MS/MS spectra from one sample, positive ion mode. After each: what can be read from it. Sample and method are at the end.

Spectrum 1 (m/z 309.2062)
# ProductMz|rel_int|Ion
81.070|83|C6H9+
83.086|44|C6H11+
95.086|49|C7H11+
109.065|36|
111.044|144|C6H7O2+ (loss of C12H22O2)
115.039|179|C5H7O3+ (loss of C13H22O)
119.086|42|C9H11+ (loss of C9H18O4)
121.101|50|C9H13+ (loss of C9H16O4)
125.060|34|
133.101|93|
135.117|59|C10H15+ (loss of C8H14O4)
137.060|999|C8H9O2+ (loss of C10H20O2)
137.133|34|
147.117|91|C11H15+ (loss of C7H14O4)
149.096|49|C10H13O+ (loss of C8H16O3)
151.112|36|
161.096|82|C11H13O+ (loss of C7H16O3)
161.133|34|
163.112|40|
165.055|76|C9H9O3+ (loss of C9H20O)
165.091|36|
175.112|94|C12H15O+ (loss of C6H14O3)
179.107|81|C11H15O2+ (loss of C7H14O2)
193.122|200|C12H17O2+ (loss of C6H12O2)
203.180|106|C15H23+ (loss of C3H6O4)
213.164|49|C16H21+ (loss of C2H8O4)
221.117|105|C13H17O3+ (loss of C5H12O)
221.190|42|C15H25O+ (loss of C3H4O3)
231.175|149|C16H23O+ (loss of C2H6O3)
235.169|42|C15H23O2+ (loss of C3H6O2)
249.185|183|C16H25O2+ (loss of C2H4O2)
253.144|57|C14H21O4+ (loss of C4H8)
277.180|681|C17H25O3+ (loss of CH4O)
277.207|34|
281.212|109|C17H29O3+ (loss of CO)
295.191|216|C17H27O4+ (loss of CH2)
Identity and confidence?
Ion formula C18H29O4+; adduct and structure open. It comes off at 634 s.

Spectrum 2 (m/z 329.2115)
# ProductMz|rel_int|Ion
79.055|211|C6H7+
81.070|328|C6H9+
83.049|151|C5H7O+
91.054|281|C7H7+
93.070|233|C7H9+
95.049|135|C6H7O+
95.086|124|C7H11+
97.065|999|C6H9O+
105.070|228|C8H9+
107.049|152|C7H7O+
107.086|142|C8H11+
109.065|145|C7H9O+
117.070|183|C9H9+
119.086|265|C9H11+
121.101|189|C9H13+
125.096|88|C8H13O+
129.070|138|C10H9+
131.086|202|C10H11+ (loss of C11H18O3)
133.065|92|C9H9O+ (loss of C12H20O2)
133.101|113|
135.081|118|C9H11O+ (loss of C12H18O2)
143.086|153|C11H11+ (loss of C10H18O3)
145.101|123|C11H13+ (loss of C10H16O3)
147.081|85|C10H11O+ (loss of C11H18O2)
149.096|148|C10H13O+ (loss of C11H16O2)
157.101|108|C12H13+ (loss of C9H16O3)
159.081|83|C11H11O+ (loss of C10H18O2)
159.117|79|C12H15+ (loss of C9H14O3)
161.096|126|C11H13O+ (loss of C10H16O2)
173.096|73|C12H13O+ (loss of C9H16O2)
181.102|87|C14H13+ (loss of C7H16O3)
185.096|103|C13H13O+ (loss of C8H16O2)
213.128|83|C15H17O+ (loss of C6H12O2)
297.185|153|C20H25O2+ (loss of CH4O)
311.237|73|
329.211|224|C21H29O3+ precursor
What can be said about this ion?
Ion formula C21H29O3+; adduct and structure open. It comes off at 637 s.

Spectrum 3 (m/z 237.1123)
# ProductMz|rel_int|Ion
81.070|77|C6H9+ (loss of C7H8O4)
83.050|63|C5H7O+ (loss of C8H10O3)
87.045|48|C4H7O2+ (loss of C9H10O2)
91.893|50|
93.070|52|C7H9+ (loss of C6H8O4)
95.086|91|C7H11+ (loss of C6H6O4)
97.993|40|
107.086|99|C8H11+ (loss of C5H6O4)
109.065|57|C7H9O+ (loss of C6H8O3)
109.102|120|C8H13+ (loss of C5H4O4)
111.044|192|C6H7O2+ (loss of C7H10O2)
121.065|65|C8H9O+ (loss of C5H8O3)
121.101|80|C9H13+ (loss of C4H4O4)
125.060|88|C7H9O2+ (loss of C6H8O2)
135.043|71|C8H7O2+ (loss of C5H10O2)
135.080|52|C9H11O+ (loss of C4H6O3)
137.096|75|C9H13O+ (loss of C4H4O3)
139.076|48|C8H11O2+ (loss of C5H6O2)
145.102|85|C11H13+ (loss of C2H4O4)
149.096|47|C10H13O+ (loss of C3H4O3)
153.055|176|C8H9O3+ (loss of C5H8O)
159.081|59|C11H11O+ (loss of C2H6O3)
159.117|83|C12H15+ (loss of CH2O4)
163.039|51|C9H7O3+ (loss of C4H10O)
163.075|58|C10H11O2+ (loss of C3H6O2)
163.112|85|C11H15O+ (loss of C2H2O3)
163.149|45|
177.091|69|C11H13O2+ (loss of C2H4O2)
181.122|131|C11H17O2+ (loss of C2O2)
191.107|193|C12H15O2+ (loss of CH2O2)
195.116|59|
205.123|60|
209.117|999|C12H17O3+ (loss of CO)
237.109|99|
What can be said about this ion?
Ion formula C13H17O4+; adduct and structure open. It comes off at 639 s.

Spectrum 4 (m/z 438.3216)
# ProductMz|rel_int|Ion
81.069|195|
89.059|222|
93.069|138|
95.084|245|
105.069|119|
107.084|218|
109.100|170|
119.086|141|C9H11+
121.101|238|C9H13+
123.117|120|C9H15+
133.084|161|
133.100|178|
135.117|203|C10H15+
145.101|134|C11H13+
147.117|167|C11H15+
149.096|186|C10H13O+
153.128|231|C10H17O+
158.081|137|C7H12NO3+
159.117|147|C12H15+
161.133|292|C12H17+
163.148|102|C12H19+
175.148|102|C13H19+
185.133|132|C14H17+
199.148|193|C15H19+
239.149|105|
283.242|356|
318.279|324|C21H36NO+ (loss of C4H8O4)
325.253|150|C23H33O+ (loss of C2H11NO4)
343.264|354|C23H35O2+ (loss of C2H9NO3)
360.290|189|C23H38NO2+ (loss of C2H6O3)
361.274|243|C23H37O3+ (loss of C2H7NO2)
378.301|308|C23H40NO3+ (loss of C2H4O2)
379.284|183|C23H39O4+ (loss of C2H5NO)
402.300|454|C25H40NO3+ (loss of 2 H2O)
420.311|999|C25H42NO4+ (loss of H2O)
438.322|553|C25H44NO5+ precursor
Best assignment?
Ion formula C25H44NO5+; adduct and structure open. It comes off at 641 s.

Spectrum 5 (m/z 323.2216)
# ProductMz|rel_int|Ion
81.070|109|C6H9+
83.086|134|C6H11+
93.070|117|C7H9+
95.086|209|C7H11+
97.101|65|C7H13+
105.070|62|C8H9+
107.085|80|C8H11+
109.065|69|C7H9O+
109.101|168|C8H13+
111.044|119|C6H7O2+
119.086|74|C9H11+
121.102|114|C9H13+
123.080|99|C8H11O+
123.117|99|C9H15+
125.096|75|C8H13O+ (loss of C11H18O3)
133.065|66|C9H9O+ (loss of C10H22O3)
133.101|143|
135.117|72|C10H15+ (loss of C9H16O4)
137.097|62|C9H13O+ (loss of C10H18O3)
149.097|95|C10H13O+ (loss of C9H18O3)
149.133|66|C11H17+ (loss of C8H14O4)
151.075|78|C9H11O2+ (loss of C10H20O2)
153.091|95|C9H13O2+ (loss of C10H18O2)
161.096|999|C11H13O+ (loss of C8H18O3)
171.116|65|
179.106|69|C11H15O2+ (loss of C8H16O2)
205.123|713|C13H17O2+ (loss of C6H14O2)
233.154|227|C15H21O2+ (loss of C4H10O2)
234.158|325|
235.160|735|
249.186|95|C16H25O2+ (loss of C3H6O2)
288.241|104|
291.196|385|C18H27O3+ (loss of CH4O)
305.248|65|
308.140|70|
323.220|64|C19H31O4+ precursor
Which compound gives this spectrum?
Ion formula C19H31O4+; adduct and structure open. It comes off at 645 s.

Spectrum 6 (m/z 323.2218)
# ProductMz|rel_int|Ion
79.055|109|C6H7+
81.070|83|C6H9+
83.086|63|C6H11+
91.054|22|
91.891|27|
93.070|114|C7H9+
97.101|231|C7H13+
105.070|22|
107.086|275|C8H11+
109.101|111|C8H13+
111.080|21|
117.070|37|
121.101|20|
125.096|482|C8H13O+ (loss of C11H18O3)
135.081|248|C9H11O+ (loss of C10H20O3)
137.133|28|
139.112|64|C9H15O+ (loss of C10H16O3)
151.112|55|C10H15O+ (loss of C9H16O3)
153.091|197|C9H13O2+ (loss of C10H18O2)
157.123|56|C9H17O2+ (loss of C10H14O2)
165.091|966|C10H13O2+ (loss of C9H18O2)
171.102|112|C9H15O3+ (loss of C10H16O)
171.116|21|
177.127|102|C12H17O+ (loss of C7H14O3)
185.117|60|C10H17O3+ (loss of C9H14O)
193.122|42|C12H17O2+ (loss of C7H14O2)
203.128|527|C10H19O4+ (loss of C9H12)
235.170|698|C15H23O2+ (loss of C4H8O2)
245.191|50|C17H25O+ (loss of C2H6O3)
263.200|86|C17H27O2+ (loss of C2H4O2)
291.196|999|C18H27O3+ (loss of CH4O)
323.220|214|C19H31O4+ precursor
Best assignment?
C19H31O4+; most likely C19H30O4 as [M+H]+. No structure assigned. It comes off at 650 s.

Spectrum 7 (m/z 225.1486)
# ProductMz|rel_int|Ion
79.054|32|
81.070|72|C6H9+ (loss of C7H12O3)
83.049|34|
85.065|28|
91.054|155|C7H7+ (loss of C6H14O3)
93.070|183|C7H9+ (loss of C6H12O3)
95.049|33|
95.086|27|
105.070|212|C8H9+ (loss of C5H12O3)
107.086|53|C8H11+ (loss of C5H10O3)
109.065|130|C7H9O+ (loss of C6H12O2)
109.101|41|C8H13+ (loss of C5H8O3)
113.082|38|
119.086|77|C9H11+ (loss of C4H10O3)
121.102|32|
123.080|27|
123.117|42|C9H15+ (loss of C4H6O3)
131.086|77|C10H11+ (loss of C3H10O3)
133.101|870|
137.060|36|
137.082|26|
147.117|780|C11H15+ (loss of C2H6O3)
149.096|28|
151.076|61|C9H11O2+ (loss of C4H10O)
151.112|999|C10H15O+ (loss of C3H6O2)
155.093|35|
165.078|25|
165.091|40|
165.128|84|C11H17O+ (loss of C2H4O2)
169.086|120|C9H13O3+ (loss of C4H8)
175.112|162|C12H15O+ (loss of CH6O2)
179.093|27|
183.088|28|
193.122|121|C12H17O2+ (loss of CH4O)
207.138|201|C13H19O2+ (loss of H2O)
225.147|132|C13H21O3+ precursor
Which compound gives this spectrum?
C13H21O3+; most likely C13H20O3 as [M+H]+. No structure assigned. It comes off at 653 s.
Chance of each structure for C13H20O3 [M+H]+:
  Methyl jasmonate, CCC=CCC1C(=O)CCC1CC(=O)OC 22%
  none of these 78%

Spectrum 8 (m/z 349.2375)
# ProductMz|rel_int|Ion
79.055|52|C6H7+
81.070|44|C6H9+
85.065|30|
93.070|64|C7H9+
95.086|44|C7H11+
97.065|48|C6H9O+
97.101|40|
107.086|116|C8H11+
109.065|41|C7H9O+
109.101|37|
119.086|36|
121.101|24|
125.096|49|C8H13O+
133.101|25|
135.081|30|
135.117|181|C10H15+
137.096|46|C9H13O+
145.101|25|
149.096|77|C10H13O+
153.127|101|C10H17O+ (loss of C11H16O3)
163.076|322|C10H11O2+ (loss of C11H22O2)
163.112|56|C11H15O+ (loss of C10H18O3)
165.092|38|
175.112|94|C12H15O+ (loss of C9H18O3)
177.126|23|
181.123|29|
185.154|23|
191.106|95|C12H15O2+ (loss of C9H18O2)
203.127|55|C10H19O4+ (loss of C11H14)
203.144|30|
231.159|215|C12H23O4+ (loss of C9H10)
261.185|999|C17H25O2+ (loss of C4H8O2)
289.218|72|
293.213|25|
317.211|559|C20H29O3+ (loss of CH4O)
349.241|131|C21H33O4+ precursor
What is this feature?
C21H33O4+; most likely C21H32O4 as [M+H]+. No structure assigned. It comes off at 654 s.

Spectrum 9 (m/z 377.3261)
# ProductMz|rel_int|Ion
85.065|45|C5H9O+
89.060|999|
91.890|22|
95.086|27|
97.065|24|
105.070|28|
107.070|78|C4H11O3+
107.085|43|C8H11+
109.102|25|
111.044|26|
133.086|513|
145.101|43|C11H13+
147.117|39|
151.096|77|C6H15O4+
175.112|27|
177.112|81|
195.123|688|C8H19O5+ (loss of C13H26)
209.136|22|
253.277|23|
292.035|29|
366.835|26|
What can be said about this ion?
C21H45O5+; most likely C21H44O5 as [M+H]+. No structure assigned. Likely class: Organooxygen compounds. It comes off at 656 s.
Chance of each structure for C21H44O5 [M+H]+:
  2-[2-[2-(2-tridecoxyethoxy)ethoxy]ethoxy]ethanol, CCCCCCCCCCCCCOCCOCCOCCOCCO 46%
  2-[2-[2-[2-(11-methyldodecoxy)ethoxy]ethoxy]ethoxy]ethanol, CC(C)CCCCCCCCCCOCCOCCOCCOCCO 3%
  none of these 51%

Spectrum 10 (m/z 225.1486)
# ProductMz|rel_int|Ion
79.054|46|C6H7+ (loss of C7H14O3)
81.070|90|C6H9+ (loss of C7H12O3)
83.049|28|
85.065|26|
91.054|162|C7H7+ (loss of C6H14O3)
93.070|196|C7H9+ (loss of C6H12O3)
95.049|45|C6H7O+ (loss of C7H14O2)
105.070|232|C8H9+ (loss of C5H12O3)
107.086|53|C8H11+ (loss of C5H10O3)
109.065|141|C7H9O+ (loss of C6H12O2)
109.101|32|
119.086|83|C9H11+ (loss of C4H10O3)
121.102|22|
123.080|25|
123.117|30|
131.086|65|C10H11+ (loss of C3H10O3)
133.101|913|
137.060|37|
147.117|759|C11H15+ (loss of C2H6O3)
149.096|28|
151.076|54|C9H11O2+ (loss of C4H10O)
151.112|999|C10H15O+ (loss of C3H6O2)
165.128|75|C11H17O+ (loss of C2H4O2)
169.086|102|C9H13O3+ (loss of C4H8)
175.112|162|C12H15O+ (loss of CH6O2)
193.122|104|C12H17O2+ (loss of CH4O)
207.138|133|C13H19O2+ (loss of H2O)
225.148|107|C13H21O3+ precursor
Identity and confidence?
C13H21O3+; most likely C13H20O3 as [M+H]+. No structure assigned. It comes off at 660 s.
Chance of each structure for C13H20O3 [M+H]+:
  Methyl jasmonate, CCC=CCC1C(=O)CCC1CC(=O)OC 22%
  none of these 78%

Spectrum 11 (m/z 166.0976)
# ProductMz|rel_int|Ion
124.087|999|C6H10N3+ (loss of C2H2O)
125.071|75|C6H9N2O+ (loss of C2H3N)
125.082|264|
149.082|49|
166.098|236|C8H12N3O+ precursor
What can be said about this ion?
C8H12N3O+; most likely C8H11N3O as [M+H]+. No structure assigned. Likely class: Organonitrogen compounds. It comes off at 737 s.
Chance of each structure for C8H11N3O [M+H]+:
  N-(2,5-dimethylpyrimidin-4-yl)acetamide, CC(=O)Nc1nc(C)ncc1C (in silico) 8%
  N-(2,6-dimethylpyrimidin-4-yl)acetamide, CC(=O)Nc1cc(C)nc(C)n1 (in silico) 6%
  N-(4,6-dimethylpyrimidin-2-yl)acetamide, CC(=O)Nc1nc(C)cc(C)n1 6%
  none of these 80%

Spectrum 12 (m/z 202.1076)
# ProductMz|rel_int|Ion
84.081|40|C5H10N+ (loss of C4H6O4)
98.097|26|
130.086|881|C6H12NO2+ (loss of C3H4O2)
144.102|123|C7H14NO2+ (loss of C2H2O2)
156.102|42|C8H14NO2+ (loss of CH2O2)
161.083|71|
202.108|999|C9H16NO4+ precursor
What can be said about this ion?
Ion formula C9H16NO4+; adduct and structure open. It comes off at 778 s.

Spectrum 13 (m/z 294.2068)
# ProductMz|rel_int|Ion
161.096|358|C11H13O+ (loss of C6H15NO2)
165.055|166|C9H9O3+ (loss of C8H19N)
175.112|68|C12H15O+ (loss of C5H13NO2)
179.107|82|C11H15O2+ (loss of C6H13NO)
203.107|419|
221.118|999|C13H17O3+ (loss of C4H11N)
230.873|25|
270.869|22|
277.179|35|
Annotation?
Ion formula C17H28NO3+; adduct and structure open. Likely class: Benzene and substituted derivatives. It comes off at 782 s.

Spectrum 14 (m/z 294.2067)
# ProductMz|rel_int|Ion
161.096|322|C11H13O+ (loss of C6H15NO2)
165.055|173|C9H9O3+ (loss of C8H19N)
175.112|80|C12H15O+ (loss of C5H13NO2)
179.107|77|C11H15O2+ (loss of C6H13NO)
203.107|391|
221.118|999|C13H17O3+ (loss of C4H11N)
277.179|28|
Annotation?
Ion formula C17H28NO3+; adduct and structure open. Likely class: Benzene and substituted derivatives. It comes off at 787 s.

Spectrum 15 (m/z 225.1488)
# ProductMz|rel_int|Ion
79.054|41|C6H7+ (loss of C7H14O3)
81.070|86|C6H9+ (loss of C7H12O3)
91.054|159|C7H7+ (loss of C6H14O3)
93.070|183|C7H9+ (loss of C6H12O3)
95.049|49|C6H7O+ (loss of C7H14O2)
105.070|237|C8H9+ (loss of C5H12O3)
107.086|62|C8H11+ (loss of C5H10O3)
109.065|159|C7H9O+ (loss of C6H12O2)
109.101|51|C8H13+ (loss of C5H8O3)
113.964|41|
119.086|88|C9H11+ (loss of C4H10O3)
121.102|44|C9H13+ (loss of C4H8O3)
123.081|52|C8H11O+ (loss of C5H10O2)
123.117|36|
124.087|47|
125.071|48|
131.085|74|C10H11+ (loss of C3H10O3)
133.101|888|
137.060|62|C8H9O2+ (loss of C5H12O)
141.959|42|
147.080|50|C10H11O+ (loss of C3H10O2)
147.117|794|C11H15+ (loss of C2H6O3)
151.076|93|C9H11O2+ (loss of C4H10O)
151.112|999|C10H15O+ (loss of C3H6O2)
160.972|37|
165.091|126|C10H13O2+ (loss of C3H8O)
165.127|97|C11H17O+ (loss of C2H4O2)
169.086|127|C9H13O3+ (loss of C4H8)
175.112|162|C12H15O+ (loss of CH6O2)
178.957|36|
179.107|38|
193.123|157|C12H17O2+ (loss of CH4O)
201.973|35|
207.102|86|
207.138|160|C13H19O2+ (loss of H2O)
225.149|135|C13H21O3+ precursor
Annotation?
C13H21O3+; most likely C13H20O3 as [M+H]+. No structure assigned. It comes off at 789 s.
Chance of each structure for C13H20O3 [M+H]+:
  Methyl jasmonate, CCC=CCC1C(=O)CCC1CC(=O)OC 22%
  none of these 78%

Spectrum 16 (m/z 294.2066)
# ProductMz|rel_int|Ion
161.096|299|C11H13O+ (loss of C6H15NO2)
165.055|176|C9H9O3+ (loss of C8H19N)
175.112|80|C12H15O+ (loss of C5H13NO2)
179.107|57|C11H15O2+ (loss of C6H13NO)
203.107|388|
221.117|999|C13H17O3+ (loss of C4H11N)
277.180|38|
Which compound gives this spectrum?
Ion formula C17H28NO3+; adduct and structure open. Likely class: Benzene and substituted derivatives. It comes off at 793 s.

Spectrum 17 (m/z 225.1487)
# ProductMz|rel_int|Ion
79.054|39|
81.070|99|C6H9+ (loss of C7H12O3)
83.049|42|C5H7O+ (loss of C8H14O2)
85.065|26|
91.054|163|C7H7+ (loss of C6H14O3)
93.070|177|C7H9+ (loss of C6H12O3)
95.049|45|C6H7O+ (loss of C7H14O2)
95.086|26|
105.070|269|C8H9+ (loss of C5H12O3)
107.086|65|C8H11+ (loss of C5H10O3)
109.065|159|C7H9O+ (loss of C6H12O2)
109.101|44|C8H13+ (loss of C5H8O3)
119.086|117|C9H11+ (loss of C4H10O3)
121.102|37|
123.081|32|
123.117|33|
131.086|75|C10H11+ (loss of C3H10O3)
133.064|27|
133.101|949|
137.060|53|C8H9O2+ (loss of C5H12O)
147.080|33|
147.117|851|C11H15+ (loss of C2H6O3)
149.096|35|
151.076|82|C9H11O2+ (loss of C4H10O)
151.112|999|C10H15O+ (loss of C3H6O2)
155.070|25|
161.096|28|
165.092|91|C10H13O2+ (loss of C3H8O)
165.128|86|C11H17O+ (loss of C2H4O2)
169.086|99|C9H13O3+ (loss of C4H8)
175.112|190|C12H15O+ (loss of CH6O2)
179.107|37|
193.123|113|C12H17O2+ (loss of CH4O)
207.103|65|
207.138|164|C13H19O2+ (loss of H2O)
225.149|133|C13H21O3+ precursor
Best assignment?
C13H21O3+; most likely C13H20O3 as [M+H]+. No structure assigned. It comes off at 795 s.
Chance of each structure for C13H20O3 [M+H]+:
  Methyl jasmonate, CCC=CCC1C(=O)CCC1CC(=O)OC 22%
  none of these 78%

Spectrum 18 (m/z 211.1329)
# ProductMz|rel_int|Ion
79.054|38|C6H7+ (loss of C6H12O3)
81.070|69|C6H9+ (loss of C6H10O3)
83.049|31|C5H7O+ (loss of C7H12O2)
85.065|47|C5H9O+ (loss of C7H10O2)
91.054|122|C7H7+ (loss of C5H12O3)
93.070|121|C7H9+ (loss of C5H10O3)
95.049|51|C6H7O+ (loss of C6H12O2)
95.085|23|C7H11+ (loss of C5H8O3)
105.070|159|C8H9+ (loss of C4H10O3)
107.086|81|C8H11+ (loss of C4H8O3)
109.065|125|C7H9O+ (loss of C5H10O2)
109.101|40|C8H13+ (loss of C4H6O3)
119.085|62|C9H11+ (loss of C3H8O3)
121.101|22|C9H13+ (loss of C3H6O3)
123.081|32|C8H11O+ (loss of C4H8O2)
123.117|35|C9H15+ (loss of C3H4O3)
127.075|42|C7H11O2+ (loss of C5H8O)
131.086|82|C10H11+ (loss of C2H8O3)
133.101|999|
137.060|102|C8H9O2+ (loss of C4H10O)
147.117|269|C11H15+ (loss of CH2O2 + H2O)
149.060|29|
149.097|29|C10H13O+ (loss of C2H6O2)
151.076|58|C9H11O2+ (loss of C3H8O)
151.112|754|C10H15O+ from *C1CCC(=O)C1CC=CCC
155.070|199|C8H11O3+ from *CC1C(=O)CCC1CC(=O)O
165.091|26|
165.127|48|C11H17O+ (loss of CH2O2)
175.112|109|C12H15O+ (loss of 2 H2O)
193.086|21|
193.123|240|C12H17O2+ (loss of H2O)
211.133|167|C12H19O3+ precursor
What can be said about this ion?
[M+H]+ of Jasmonic acid (C12H18O3); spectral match. CCC=CCC1C(=O)CCC1CC(=O)O. Class: Lipids and lipid-like molecules / Fatty Acyls. It comes off at 797 s.

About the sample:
Source given for the study: Ocean Environmental Samples
Instrument: Q Exactive
Study design: Ocean environmental samples from a CCE P2107 cruise were analysed by LC-MS on a Q Exactive, with domoic acid and related toxin standards.
Setting: ocean, CCE P2107 cruise
Method: Q Exactive
Data set: 220420 CCEP2107JA EnvMetabOrbi
